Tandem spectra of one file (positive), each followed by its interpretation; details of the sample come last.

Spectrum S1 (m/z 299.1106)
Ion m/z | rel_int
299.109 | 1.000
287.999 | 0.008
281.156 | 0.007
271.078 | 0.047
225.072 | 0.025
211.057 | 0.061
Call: Best structure, with high confidence: Triethyl citrate, CCOC(=O)CC(O)(CC(=O)OCC)C(=O)OCC (C12H20O7, [M+Na]+). Class: Carboxylic acids and derivatives. It comes off at 362 s.
Possible structures for C12H20O7 [M+Na]+ (probability): Triethyl citrate, CCOC(=O)CC(O)(CC(=O)OCC)C(=O)OCC: 92% | not listed: 8%
Peaks: 299.109 = C12H20NaO7+ precursor | 271.078 = C10H16NaO7+ loss of C2H4 | 225.072 = C9H14NaO5+ loss of C3H6O2 | 211.057 = C8H12NaO5+ loss of C4H8O2

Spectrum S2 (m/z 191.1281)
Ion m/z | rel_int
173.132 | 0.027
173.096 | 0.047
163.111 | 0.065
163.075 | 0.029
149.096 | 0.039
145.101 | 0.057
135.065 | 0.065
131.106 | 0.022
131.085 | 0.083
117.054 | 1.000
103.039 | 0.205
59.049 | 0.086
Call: C9H19O4+; most likely C9H18O4 as [M+H]+. No structure assigned. It comes off at 368 s.
Peaks: 135.065 = C5H11O4+ loss of C4H8 | 117.054 = C5H9O3+ loss of C4H10O | 103.039 = C4H7O3+ loss of C5H12O | 59.049 = C3H7O+ loss of C6H12O3

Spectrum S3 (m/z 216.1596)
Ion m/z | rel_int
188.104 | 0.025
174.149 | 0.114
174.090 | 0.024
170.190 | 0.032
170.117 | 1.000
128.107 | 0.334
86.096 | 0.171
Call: Best structure, with high confidence: Ethyl 3-(N-butylacetamido)propionate, CCCCN(CCC(=O)OCC)C(C)=O (C11H21NO3, [M+H]+). It comes off at 369 s.
Possible structures for C11H21NO3 [M+H]+ (probability): Ethyl 3-(N-butylacetamido)propionate, CCCCN(CCC(=O)OCC)C(C)=O: 94% | not listed: 6%
Peaks: 174.149 = C9H20NO2+ loss of C2H2O | 170.117 = C9H16NO2+ loss of C2H6O | 128.107 = C7H14NO+ (piece *CN(CCCC)C(C)=O) | 86.096 = C5H12N+ loss of C6H10O3

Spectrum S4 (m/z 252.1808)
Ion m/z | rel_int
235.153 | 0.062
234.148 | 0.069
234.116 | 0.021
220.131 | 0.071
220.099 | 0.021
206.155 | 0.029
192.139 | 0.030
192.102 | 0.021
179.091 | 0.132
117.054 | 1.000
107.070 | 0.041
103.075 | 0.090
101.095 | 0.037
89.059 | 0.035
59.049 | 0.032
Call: C11H26NO5+; most likely C11H22O5 as [M+NH4]+. No structure assigned. It comes off at 377 s.
Possible structures for C11H22O5 [M+NH4]+ (probability): methyl 2-[2-(2-butoxyethoxy)ethoxy]acetate, CCCCOCCOCCOCC(=O)OC: 47% | CCCCOCCOCCOC(=O)COC (in silico): 3% | not listed: 50%
Peaks: 235.153 = C11H23O5+ loss of NH3 | 179.091 = C7H15O5+ loss of C4H11N | 117.054 = C5H9O3+ loss of C6H17NO2 | 107.070 = C4H11O3+ loss of C7H15NO2 | 103.075 = C5H11O2+ loss of C6H15NO3

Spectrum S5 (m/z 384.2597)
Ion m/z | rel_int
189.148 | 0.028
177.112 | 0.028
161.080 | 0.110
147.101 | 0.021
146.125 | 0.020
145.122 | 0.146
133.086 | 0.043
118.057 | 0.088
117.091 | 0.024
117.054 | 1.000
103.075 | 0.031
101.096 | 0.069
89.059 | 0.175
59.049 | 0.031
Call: C17H38NO8+; most likely C17H34O8 as [M+NH4]+. No structure assigned. Class: Carboxylic acids and derivatives. It comes off at 397 s.
Peaks: 161.080 = C7H13O4+ | 145.122 = C8H17O2+ | 133.086 = C6H13O3+ | 117.054 = C5H9O3+ | 101.096 = C6H13O+ | 89.059 = C4H9O2+

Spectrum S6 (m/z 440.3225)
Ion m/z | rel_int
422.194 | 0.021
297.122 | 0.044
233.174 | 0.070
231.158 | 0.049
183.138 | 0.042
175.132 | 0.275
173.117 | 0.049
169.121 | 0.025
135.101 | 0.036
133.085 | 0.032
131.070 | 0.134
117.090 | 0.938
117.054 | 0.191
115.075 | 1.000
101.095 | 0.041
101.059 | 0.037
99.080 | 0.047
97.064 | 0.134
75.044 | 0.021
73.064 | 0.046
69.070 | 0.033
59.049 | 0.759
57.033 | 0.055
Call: C21H46NO8+; most likely C21H42O8 as [M+NH4]+. No structure assigned. Class: Organooxygen compounds. It comes off at 399 s.
Possible structures for C21H42O8 [M+NH4]+ (probability): CC(O)COC(C)COC(C)COC(C)COC(C)COC(C)COCC1CO1 (in silico): 10% | CC(=O)COC(C)COC(C)COC(C)COC(C)COC(C)COC(C)CO (in silico): 3% | not listed: 87%
Peaks: 233.174 = C12H25O4+ | 231.158 = C12H23O4+ | 183.138 = C11H19O2+ | 175.132 = C9H19O3+ | 173.117 = C9H17O3+ | 131.070 = C6H11O3+ | 117.090 = C6H13O2+ | 117.054 = C5H9O3+ | 115.075 = C6H11O2+ | 101.095 = C6H13O+ | 99.080 = C6H11O+ | 97.064 = C6H9O+ | 73.064 = C4H9O+ | 59.049 = C3H7O+ | 57.033 = C3H5O+

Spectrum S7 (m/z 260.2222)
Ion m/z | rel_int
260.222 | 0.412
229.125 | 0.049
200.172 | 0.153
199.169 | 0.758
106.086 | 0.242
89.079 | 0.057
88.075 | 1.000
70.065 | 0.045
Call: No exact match. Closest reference: Lauryl diethanolamide, CCCCCCCCCCCC(=O)N(CCO)CCO ([M+H]+ 288.2533), shifted by -28.0313 (-C2H4). Likely C14H29NO3, observed as [M+H]+. Reads as C2H4 fewer (chain two carbons shorter). The formula is firmer than the structure. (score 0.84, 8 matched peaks). It comes off at 412 s.
Peaks: 260.222 = C14H30NO3+ precursor | 199.169 = C12H23O2+ loss of C2H7NO | 106.086 = C4H12NO2+ loss of C10H18O | 88.075 = C4H10NO+ loss of C10H20O2 | 70.065 = C4H8N+ loss of C10H22O3

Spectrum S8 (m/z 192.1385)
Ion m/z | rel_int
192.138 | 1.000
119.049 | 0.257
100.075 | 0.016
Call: The ion is C12H18NO+. Class: Benzene and substituted derivatives. It comes off at 414 s.
Peaks: 192.138 = C12H18NO+ precursor | 119.049 = C8H7O+ loss of C4H11N | 100.075 = C5H10NO+ loss of C7H8

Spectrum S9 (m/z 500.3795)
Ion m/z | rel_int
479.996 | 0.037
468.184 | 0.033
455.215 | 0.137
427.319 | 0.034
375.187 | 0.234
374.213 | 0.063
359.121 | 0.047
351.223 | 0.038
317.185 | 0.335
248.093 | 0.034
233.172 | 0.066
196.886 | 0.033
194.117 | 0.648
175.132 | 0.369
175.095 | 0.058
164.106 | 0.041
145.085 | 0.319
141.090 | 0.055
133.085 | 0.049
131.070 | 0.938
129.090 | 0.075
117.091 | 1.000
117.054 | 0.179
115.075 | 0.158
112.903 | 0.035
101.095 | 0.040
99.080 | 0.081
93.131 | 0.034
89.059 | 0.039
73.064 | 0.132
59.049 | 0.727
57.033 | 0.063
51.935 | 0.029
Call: The ion is C24H54NO9+. Class: Organooxygen compounds. It comes off at 422 s.
Peaks: 194.117 = C11H16NO2+ | 175.132 = C9H19O3+ | 164.106 = C10H14NO+ | 145.085 = C7H13O3+ | 141.090 = C8H13O2+ | 133.085 = C6H13O3+ | 131.070 = C6H11O3+ | 129.090 = C7H13O2+ | 117.091 = C6H13O2+ | 117.054 = C5H9O3+ | 115.075 = C6H11O2+ | 99.080 = C6H11O+ | 73.064 = C4H9O+ | 59.049 = C3H7O+ | 57.033 = C3H5O+

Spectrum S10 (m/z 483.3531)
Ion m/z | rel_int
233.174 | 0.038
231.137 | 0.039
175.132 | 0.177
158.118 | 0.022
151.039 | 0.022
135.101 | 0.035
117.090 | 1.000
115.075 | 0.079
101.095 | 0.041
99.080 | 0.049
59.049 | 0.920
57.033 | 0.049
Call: [M+H]+, C24H50O9, CC(O)COC(C)COC(C)COC(C)COC(C)COC(C)COC(C)COC(C)CO, PPG (8) [level 2]. Belongs to Organic oxygen compounds > Organooxygen compounds. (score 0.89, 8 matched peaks). It comes off at 423 s.
Peaks: 233.174 = C12H25O4+ | 175.132 = C9H19O3+ | 117.090 = C6H13O2+ | 115.075 = C6H11O2+ | 101.095 = C6H13O+ | 99.080 = C6H11O+ | 59.049 = C3H7O+ | 57.033 = C3H5O+

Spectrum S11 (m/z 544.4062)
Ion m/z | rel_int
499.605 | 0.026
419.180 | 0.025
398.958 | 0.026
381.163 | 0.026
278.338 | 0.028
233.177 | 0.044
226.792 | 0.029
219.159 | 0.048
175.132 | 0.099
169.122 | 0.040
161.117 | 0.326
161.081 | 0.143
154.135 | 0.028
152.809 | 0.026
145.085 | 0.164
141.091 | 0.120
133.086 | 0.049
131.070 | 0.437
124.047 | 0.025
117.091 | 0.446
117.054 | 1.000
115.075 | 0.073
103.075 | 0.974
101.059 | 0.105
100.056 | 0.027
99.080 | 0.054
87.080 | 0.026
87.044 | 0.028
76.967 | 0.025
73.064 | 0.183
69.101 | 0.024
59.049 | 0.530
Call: C26H58NO10+; most likely C26H54O10 as [M+NH4]+. No structure assigned. Class: Organooxygen compounds. It comes off at 432 s.
Peaks: 219.159 = C11H23O4+ | 175.132 = C9H19O3+ | 161.117 = C8H17O3+ | 161.081 = C7H13O4+ | 145.085 = C7H13O3+ | 141.091 = C8H13O2+ | 133.086 = C6H13O3+ | 131.070 = C6H11O3+ | 117.091 = C6H13O2+ | 117.054 = C5H9O3+ | 115.075 = C6H11O2+ | 103.075 = C5H11O2+ | 101.059 = C5H9O2+ | 99.080 = C6H11O+ | 73.064 = C4H9O+ | 59.049 = C3H7O+

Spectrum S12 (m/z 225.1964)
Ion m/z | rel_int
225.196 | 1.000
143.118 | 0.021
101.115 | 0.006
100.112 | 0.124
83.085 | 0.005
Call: Best structure, with high confidence: Dicyclohexylurea, O=C(NC1CCCCC1)NC1CCCCC1 (C13H24N2O, [M+H]+). It comes off at 447 s.
Possible structures for C13H24N2O [M+H]+ (probability): Dicyclohexylurea, O=C(NC1CCCCC1)NC1CCCCC1: 98% | not listed: 2%
Peaks: 225.196 = C13H25N2O+ precursor | 143.118 = C7H15N2O+ (piece *NC(=O)NC1CCCCC1) | 100.112 = C6H14N+ (piece *NC1CCCCC1) | 83.085 = C6H11+ (piece *C1CCCCC1)

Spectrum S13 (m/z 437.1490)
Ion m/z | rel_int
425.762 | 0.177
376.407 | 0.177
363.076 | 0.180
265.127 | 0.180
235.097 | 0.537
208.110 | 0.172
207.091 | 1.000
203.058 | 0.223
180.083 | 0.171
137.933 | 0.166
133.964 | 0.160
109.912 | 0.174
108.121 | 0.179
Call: Losartan carboxylic acid, CCCCc1nc(Cl)c(C(=O)O)n1Cc1ccc(-c2ccccc2-c2nn[nH]n2)cc1 or a close isomer (C22H21ClN6O2, [M+H]+). Class: Azoles. It comes off at 451 s.
Possible structures for C22H21ClN6O2 [M+H]+ (probability): Losartan carboxylic acid, CCCCc1nc(Cl)c(C(=O)O)n1Cc1ccc(-c2ccccc2-c2nn[nH]n2)cc1: 39% | not listed: 61%
Peaks: 363.076 = C20H14ClN3O2+• | 235.097 = C14H11N4+ | 207.091 = C14H11N2+ | 203.058 = C8H12ClN2O2+

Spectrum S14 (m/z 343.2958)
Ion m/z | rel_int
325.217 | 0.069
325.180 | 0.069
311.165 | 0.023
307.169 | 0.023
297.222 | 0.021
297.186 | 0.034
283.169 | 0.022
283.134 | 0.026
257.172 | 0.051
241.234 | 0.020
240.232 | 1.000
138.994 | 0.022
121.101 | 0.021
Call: The ion is C19H39N2O3+. Class: Carboxylic acids and derivatives. It comes off at 453 s.
Peaks: 240.232 = C15H30NO+ loss of C4H9NO2

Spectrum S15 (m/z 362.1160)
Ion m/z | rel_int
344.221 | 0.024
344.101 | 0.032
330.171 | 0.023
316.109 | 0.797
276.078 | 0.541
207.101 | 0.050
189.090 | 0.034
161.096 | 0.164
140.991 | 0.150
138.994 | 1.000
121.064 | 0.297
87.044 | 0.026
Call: Level 2: bezafibrate | C19H20ClNO4 | [M+H]+ | CC(C)(Oc1ccc(CCNC(=O)c2ccc(Cl)cc2)cc1)C(=O)O. (Benzenoids > Benzene and substituted derivatives). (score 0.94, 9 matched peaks). It comes off at 456 s.
Peaks: 316.109 = C18H19ClNO2+ loss of CH2O2 | 276.078 = C15H15ClNO2+ (piece *Oc1ccc(CCNC(=O)c2ccc(Cl)cc2)cc1) | 207.101 = C12H15O3+ (piece *CCc1ccc(OC(C)(C)C(=O)O)cc1) | 189.090 = C12H13O2+ loss of C7H8ClNO2 | 161.096 = C11H13O+ | 138.994 = C7H4ClO+ (piece *C(=O)c1ccc(Cl)cc1) | 121.064 = C8H9O+ | 87.044 = C4H7O2+ (piece *C(C)(C)C(=O)O)

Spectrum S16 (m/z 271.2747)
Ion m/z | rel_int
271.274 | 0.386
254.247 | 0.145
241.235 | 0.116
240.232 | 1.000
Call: C16H35N2O+; most likely C16H34N2O as [M+H]+. No structure assigned. It comes off at 456 s.
Possible structures for C16H34N2O [M+H]+ (probability): N-[3-(methylamino)propyl]dodecanamide, CCCCCCCCCCCC(=O)NCCCNC: 30% | N-(3-aminopropyl)-N-methyldodecanamide, CCCCCCCCCCCC(=O)N(C)CCCN: 7% | not listed: 63%
Peaks: 271.274 = C16H35N2O+ precursor | 254.247 = C16H32NO+ loss of NH3 | 240.232 = C15H30NO+ loss of CH5N

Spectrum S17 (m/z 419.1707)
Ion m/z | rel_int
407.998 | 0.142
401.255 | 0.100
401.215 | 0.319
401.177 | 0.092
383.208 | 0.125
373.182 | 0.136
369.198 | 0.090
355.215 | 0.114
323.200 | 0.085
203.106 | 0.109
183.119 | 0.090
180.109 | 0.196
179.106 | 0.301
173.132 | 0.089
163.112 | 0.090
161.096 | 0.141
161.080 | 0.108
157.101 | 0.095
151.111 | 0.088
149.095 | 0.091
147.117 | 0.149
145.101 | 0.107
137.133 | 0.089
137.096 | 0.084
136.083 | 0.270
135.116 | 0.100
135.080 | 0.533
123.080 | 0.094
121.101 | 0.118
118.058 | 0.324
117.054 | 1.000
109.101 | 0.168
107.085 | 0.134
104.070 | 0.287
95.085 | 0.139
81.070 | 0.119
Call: The ion is C22H27O8+. It comes off at 458 s.
Peaks: 203.106 = C13H15O2+ | 179.106 = C11H15O2+ | 173.132 = C13H17+ | 163.112 = C11H15O+ | 161.096 = C11H13O+ | 161.080 = C7H13O4+ | 157.101 = C12H13+ | 151.111 = C10H15O+ | 149.095 = C10H13O+ | 147.117 = C11H15+ | 145.101 = C11H13+ | 137.133 = C10H17+ | 137.096 = C9H13O+ | 135.116 = C10H15+ | 135.080 = C9H11O+ | 123.080 = C8H11O+ | 121.101 = C9H13+ | 117.054 = C5H9O3+ | 109.101 = C8H13+ | 107.085 = C8H11+ | 95.085 = C7H11+ | 81.070 = C6H9+

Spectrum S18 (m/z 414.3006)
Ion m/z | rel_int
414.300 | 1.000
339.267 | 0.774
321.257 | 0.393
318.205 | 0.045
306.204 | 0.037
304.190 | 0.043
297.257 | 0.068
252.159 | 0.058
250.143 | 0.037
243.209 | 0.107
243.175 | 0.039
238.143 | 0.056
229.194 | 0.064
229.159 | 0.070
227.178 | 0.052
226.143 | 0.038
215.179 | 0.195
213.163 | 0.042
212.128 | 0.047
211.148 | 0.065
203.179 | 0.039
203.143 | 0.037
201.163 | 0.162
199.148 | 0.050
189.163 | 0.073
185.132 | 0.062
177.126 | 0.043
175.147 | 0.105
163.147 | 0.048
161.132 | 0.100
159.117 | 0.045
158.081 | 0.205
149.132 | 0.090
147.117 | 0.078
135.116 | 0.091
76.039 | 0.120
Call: The ion is C26H40NO3+. Class: Steroids and steroid derivatives. It comes off at 470 s.
Peaks: 414.300 = C26H40NO3+ precursor | 339.267 = C24H35O+ loss of C2H5NO2 | 321.257 = C24H33+ loss of C2H7NO3 | 318.205 = C19H28NO3+ loss of C7H12 | 304.190 = C18H26NO3+ loss of C8H14 | 297.257 = C22H33+ loss of C4H7NO3 | 252.159 = C14H22NO3+ loss of C12H18 | 250.143 = C14H20NO3+ loss of C12H20 | 243.209 = C18H27+ loss of C8H13NO3 | 238.143 = C13H20NO3+ loss of C13H20 | 229.194 = C17H25+ loss of C9H15NO3 | 227.178 = C17H23+ loss of C9H17NO3 | 226.143 = C12H20NO3+ loss of C14H20 | 215.179 = C16H23+ loss of C10H17NO3 | 213.163 = C16H21+ | 212.128 = C11H18NO3+ | 211.148 = C16H19+ | 203.179 = C15H23+ | 203.143 = C14H19O+ | 201.163 = C15H21+ | 199.148 = C15H19+ | 189.163 = C14H21+ | 185.132 = C14H17+ | 177.126 = C12H17O+ | 175.147 = C13H19+ | 163.147 = C12H19+ | 161.132 = C12H17+ | 159.117 = C12H15+ | 158.081 = C7H12NO3+ | 149.132 = C11H17+ | 147.117 = C11H15+ | 135.116 = C10H15+ | 76.039 = C2H6NO2+

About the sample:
Source given for the study: environmental samples
Mass spectrometer: LTQ Orbitrap Elite
Study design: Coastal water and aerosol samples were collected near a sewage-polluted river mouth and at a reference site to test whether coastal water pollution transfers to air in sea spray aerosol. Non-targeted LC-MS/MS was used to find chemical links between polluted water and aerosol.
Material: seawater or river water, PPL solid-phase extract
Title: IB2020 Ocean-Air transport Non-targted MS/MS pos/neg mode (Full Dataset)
